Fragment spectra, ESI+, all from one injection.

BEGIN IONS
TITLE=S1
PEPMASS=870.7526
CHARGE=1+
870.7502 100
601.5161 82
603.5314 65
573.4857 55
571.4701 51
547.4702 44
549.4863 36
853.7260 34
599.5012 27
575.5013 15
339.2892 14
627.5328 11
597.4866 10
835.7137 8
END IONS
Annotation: triacylglycerol; TG 52:5; C55H96O6; [M+NH4]+. Retention 10.1 min.
Annotated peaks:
339.2892: C21H39O3+
547.4702: C35H63O4+
549.4863: C35H65O4+
571.4701: C37H63O4+
573.4857: C37H65O4+
575.5013: C37H67O4+
597.4866: C39H65O4+
599.5012: C39H67O4+
601.5161: C39H69O4+
603.5314: C39H71O4+
627.5328: C41H71O4+
835.7137: C55H95O5+
853.7260: C55H97O6+
870.7502: precursor

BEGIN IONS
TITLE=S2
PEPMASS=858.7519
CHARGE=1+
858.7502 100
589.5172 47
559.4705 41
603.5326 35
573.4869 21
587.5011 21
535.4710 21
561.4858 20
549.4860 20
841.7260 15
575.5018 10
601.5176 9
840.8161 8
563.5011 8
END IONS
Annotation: Lipid: TG 51:4 (C54H96O6, [M+NH4]+). Retention 10.1 min.
Annotated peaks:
535.4710: C34H63O4+
549.4860: C35H65O4+
559.4705: C36H63O4+
561.4858: C36H65O4+
563.5011: C36H67O4+
573.4869: C37H65O4+
575.5018: C37H67O4+
587.5011: C38H67O4+
589.5172: C38H69O4+
601.5176: C39H69O4+
603.5326: C39H71O4+
841.7260: C54H97O6+
858.7502: precursor

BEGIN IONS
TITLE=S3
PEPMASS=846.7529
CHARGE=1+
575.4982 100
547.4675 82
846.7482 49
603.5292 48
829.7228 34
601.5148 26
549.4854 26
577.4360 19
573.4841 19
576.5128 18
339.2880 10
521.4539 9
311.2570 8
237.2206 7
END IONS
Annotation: triacylglycerol; TG 50:3; C53H96O6; [M+NH4]+. Retention 10.1 min.
Annotated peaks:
237.2206: C16H29O+
311.2570: C19H35O3+
339.2880: C21H39O3+
521.4539: C33H61O4+
549.4854: C35H65O4+
576.5128: C37H68O4+•
846.7482: precursor

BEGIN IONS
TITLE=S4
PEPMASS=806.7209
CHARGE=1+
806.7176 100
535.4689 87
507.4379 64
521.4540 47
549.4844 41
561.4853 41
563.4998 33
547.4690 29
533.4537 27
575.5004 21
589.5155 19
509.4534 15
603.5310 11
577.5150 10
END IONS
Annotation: triacylglycerol; TG 47:2; C50H92O6; [M+NH4]+. Retention 10.0 min.
Annotated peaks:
507.4379: C32H59O4+
509.4534: C32H61O4+
521.4540: C33H61O4+
533.4537: C34H61O4+
535.4689: C34H63O4+
547.4690: C35H63O4+
549.4844: C35H65O4+
561.4853: C36H65O4+
575.5004: C37H67O4+
589.5155: C38H69O4+
603.5310: C39H71O4+
806.7176: precursor

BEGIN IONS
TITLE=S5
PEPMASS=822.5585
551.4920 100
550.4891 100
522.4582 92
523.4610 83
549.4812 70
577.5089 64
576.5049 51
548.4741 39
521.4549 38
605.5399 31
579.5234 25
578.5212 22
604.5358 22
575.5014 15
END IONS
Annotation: No confident match or formula. Retention 10.1 min.

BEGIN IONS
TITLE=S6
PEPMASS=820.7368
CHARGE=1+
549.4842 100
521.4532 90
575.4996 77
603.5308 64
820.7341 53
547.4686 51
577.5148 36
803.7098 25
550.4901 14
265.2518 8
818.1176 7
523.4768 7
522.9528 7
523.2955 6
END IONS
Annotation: [M+NH4]+ of TG 48:2, C51H94O6 (rule-based lipid annotation). Only the total of carbons and double bonds is known. Retention 10.1 min.
Annotated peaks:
265.2518: C18H33O+
521.4532: C33H61O4+
803.7098: C51H95O6+
820.7341: precursor

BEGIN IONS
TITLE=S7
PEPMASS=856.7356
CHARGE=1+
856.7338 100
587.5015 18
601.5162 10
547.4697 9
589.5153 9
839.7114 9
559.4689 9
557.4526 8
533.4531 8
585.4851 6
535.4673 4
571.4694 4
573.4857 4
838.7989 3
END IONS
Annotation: Level 3: TG 51:5 | C54H94O6 | [M+NH4]+. Retention 10.0 min.
Annotated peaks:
547.4697: C35H63O4+
559.4689: C36H63O4+
571.4694: C37H63O4+
573.4857: C37H65O4+
585.4851: C38H65O4+
587.5015: C38H67O4+
601.5162: C39H69O4+
839.7114: C54H95O6+
856.7338: precursor

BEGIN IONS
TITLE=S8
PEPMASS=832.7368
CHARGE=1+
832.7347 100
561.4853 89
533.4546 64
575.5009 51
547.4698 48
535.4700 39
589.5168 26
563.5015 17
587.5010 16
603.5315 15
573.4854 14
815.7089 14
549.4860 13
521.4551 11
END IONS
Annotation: triacylglycerol; TG 49:3; C52H94O6; [M+NH4]+. Retention 10.0 min.
Annotated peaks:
521.4551: C33H61O4+
533.4546: C34H61O4+
535.4700: C34H63O4+
547.4698: C35H63O4+
549.4860: C35H65O4+
561.4853: C36H65O4+
563.5015: C36H67O4+
573.4854: C37H65O4+
575.5009: C37H67O4+
587.5010: C38H67O4+
589.5168: C38H69O4+
603.5315: C39H71O4+
815.7089: C52H95O6+
832.7347: precursor

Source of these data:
Organism: Homo sapiens
Method: positive mode QTOF
Medium: delipidated serum DMEM
Treatment: BSA-oleic acid
Dose: 200 uM
Material: cells
Time: 24 hours
Strain: HuH-7_Lok
Genotype: scrambled control
Study: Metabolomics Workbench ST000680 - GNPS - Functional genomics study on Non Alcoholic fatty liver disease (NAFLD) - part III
